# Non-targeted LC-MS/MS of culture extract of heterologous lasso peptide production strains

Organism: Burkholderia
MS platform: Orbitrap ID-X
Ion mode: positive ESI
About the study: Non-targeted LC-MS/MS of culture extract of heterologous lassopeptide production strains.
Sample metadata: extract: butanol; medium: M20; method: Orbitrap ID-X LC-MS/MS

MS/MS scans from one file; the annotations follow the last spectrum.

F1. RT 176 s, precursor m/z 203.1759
40-100%: m/z 70.0649 [C4H8N+]	156.1383 [C9H18NO+]
10-40%: m/z 58.0650 [C3H8N+]	71.0853 [C5H11+]	88.0755 [C4H10NO+]
0-10%: m/z 87.0913	99.0803	185.1653 [C10H21N2O+]	186.1492
F2. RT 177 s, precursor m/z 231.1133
40-100%: m/z 84.0443 [C4H6NO+]	91.0541 [C7H7+]	120.0808 [C8H10N+]
10-40%: m/z 146.0600 [C9H8NO+]	186.0918 [C12H12NO+]
0-10%: m/z 56.0494 [C3H6N+]	58.0650 [C3H8N+]	70.0651 [C4H8N+]	72.0806	80.0494	86.0965	103.0540 [C8H7+]	116.0703 [C5H10NO2+]	119.0731
F3. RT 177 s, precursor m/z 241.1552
40-100%: m/z 70.0650 [C4H8N+]
10-40%: m/z 55.0543 [C4H7+]	67.0540 [C5H7+]	69.0697 [C5H9+]	81.0698 [C6H9+]	95.0854 [C7H11+]
0-10%: m/z 57.0699 [C4H9+]	72.0806 [C4H10N+]	79.0541 [C6H7+]	84.0805 [C5H10N+]	91.0540 [C7H7+]	93.0697 [C7H9+]	107.0859 [C8H11+]	109.1015 [C8H13+]
F4. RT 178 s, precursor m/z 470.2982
40-100%: m/z 70.0650 [C4H8N+]	86.0963 [C5H12N+]	147.0765 [C5H11N2O3+]	183.1496 [C10H19N2O+]	211.1448 [C11H19N2O2+]
10-40%: m/z 98.0602 [C5H8NO+]	130.0498 [C5H8NO3+]	260.1611 [C11H22N3O4+]	324.2300	357.2143 [C16H29N4O5+]	470.2982 [precursor]
0-10%: m/z 69.0697	173.0925 [C7H13N2O3+]	332.9599
F5. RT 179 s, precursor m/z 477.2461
40-100%: m/z 110.0713 [C5H8N3+]
10-40%: m/z 235.1198 [C11H15N4O2+]	362.1837
0-10%: m/z 116.0706 [C5H10NO2+]	122.0727	138.0655	156.0774 [C6H10N3O2+]	179.9350	197.1286	253.1301	334.1880 [C16H24N5O3+]	352.0744	380.1942	477.2469 [precursor]
F6. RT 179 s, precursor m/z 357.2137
40-100%: m/z 70.0650 [C4H8N+]	127.0866 [C6H11N2O+]
10-40%: m/z 155.0816 [C7H11N2O2+]
0-10%: m/z 86.0962 [C5H12N+]	129.1023 [C6H13N2O+]	132.1024	141.1023 [C7H13N2O+]	147.1134	150.0313	169.0968 [C8H13N2O2+]	183.1497	195.2189	203.1384	226.1200
F7. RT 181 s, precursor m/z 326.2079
40-100%: m/z 70.0649 [C4H8N+]
10-40%: m/z 71.0683	89.0595	116.0705 [C5H10NO2+]	183.1496 [C10H19N2O+]	184.1528
0-10%: m/z 86.0962 [C5H12N+]	87.0996	117.0739	133.0860	211.1444	212.1479
F8. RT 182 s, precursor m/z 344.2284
40-100%: m/z 89.0596 [C4H9O2+]
10-40%: m/z 74.0599	84.0443	86.0963	102.0548	120.0654	133.0859 [C6H13O3+]	197.1287
0-10%: m/z 70.0650	84.0805	87.0437 [C4H7O2+]	129.0662	177.1133	326.1706
F9. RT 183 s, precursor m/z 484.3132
40-100%: m/z 70.0650 [C4H8N+]	169.1338 [C9H17N2O+]	197.1289 [C10H17N2O2+]	286.1775
10-40%: m/z 72.0807 [C4H10N+]	171.1493 [C9H19N2O+]	189.1231 [C8H17N2O3+]
0-10%: m/z 130.0709
F10. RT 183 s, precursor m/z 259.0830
40-100%: m/z 170.0717 [C10H8N3+]	259.0835 [precursor]
10-40%: m/z 120.0810	188.0822 [C10H10N3O+]	214.0620 [C11H8N3O2+]	232.0725 [C11H10N3O3+]
0-10%: m/z 70.0651	84.0440 [C4H6NO+]	84.0807	86.0962	122.0710	207.8761	216.0784	235.8710
F11. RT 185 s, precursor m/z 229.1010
40-100%: m/z 125.0711 [C6H9N2O+]	181.0974 [C9H13N2O2+]
10-40%: m/z 70.0652 [C4H8N+]	84.0445 [C4H6NO+]	153.1024 [C8H13N2O+]
0-10%: m/z 56.0496 [C3H6N+]	61.0108	74.0601 [C3H8NO+]	82.0652	102.0551 [C4H8NO2+]	104.0530	229.1008 [precursor]
F12. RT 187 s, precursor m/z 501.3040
40-100%: m/z 86.0965 [C5H12N+]
10-40%: m/z 129.1025 [C6H13N2O+]	143.1181 [C7H15N2O+]	157.1339 [C8H17N2O+]	228.1348 [C10H18N3O3+]	271.1773 [C12H23N4O3+]	299.1722 [C13H23N4O4+]	384.2613 [C18H34N5O4+]
0-10%: m/z 185.1288 [C9H17N2O2+]	186.0878 [C7H12N3O3+]	200.1400 [C9H18N3O2+]	203.1395 [C9H19N2O3+]	317.1824 [C13H25N4O5+]	412.2558 [C19H34N5O5+]

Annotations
F1 (203.1759): The ion is C10H23N2O2+.
F2 (231.1133): The ion is C13H15N2O2+. Likely class: Carboxylic acids and derivatives. Estimated probability 1.00.
F3 (241.1552): The ion is C12H21N2O3+. Likely class: Carboxylic acids and derivatives.
F4 (470.2982): Likely formula C22H39N5O6 ([M+H]+, ion C22H40N5O6+). Estimated probability 0.99.
F5 (477.2461): Likely formula C22H32N6O6 ([M+H]+, ion C22H33N6O6+). Estimated probability 0.96.
Structure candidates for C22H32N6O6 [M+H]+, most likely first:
- CC(C)CC(NC(=O)C1CCC(=O)N1)C(=O)NC(Cc1cnc[nH]1)C(=O)N1CCCC1C(=O)O (in silico), p=0.09
- CCC(C)C(NC(=O)C1CCC(=O)N1)C(=O)NC(Cc1cnc[nH]1)C(=O)N1CCCC1C(=O)O (in silico), p=0.07
- not listed, p=0.84
F6 (357.2137): Likely formula C16H28N4O5 ([M+H]+, ion C16H29N4O5+). Likely class: Polypeptides. Estimated probability 0.96.
Structure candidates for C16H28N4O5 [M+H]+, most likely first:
- CC(C)CC(NC(=O)C(C)NC(=O)CNC(=O)C1CCCN1)C(=O)O (in silico), p=0.12
- CCC(C)C(NC(=O)C(C)NC(=O)CNC(=O)C1CCCN1)C(=O)O (in silico), p=0.06
- not listed, p=0.82
F7 (326.2079): Likely formula C16H27N3O4 ([M+H]+, ion C16H28N3O4+).
F8 (344.2284): The ion is C14H34NO8+.
F9 (484.3132): Likely formula C23H41N5O6 ([M+H]+, ion C23H42N5O6+). Estimated probability 0.99.
F10 (259.0830): Likely formula C12H10N4O3 ([M+H]+, ion C12H11N4O3+). Estimated probability 0.86.
F11 (229.1010): The ion is C10H17N2O2S+.
F12 (501.3040): Likely formula C22H40N6O7 ([M+H]+, ion C22H41N6O7+). Estimated probability 0.96.
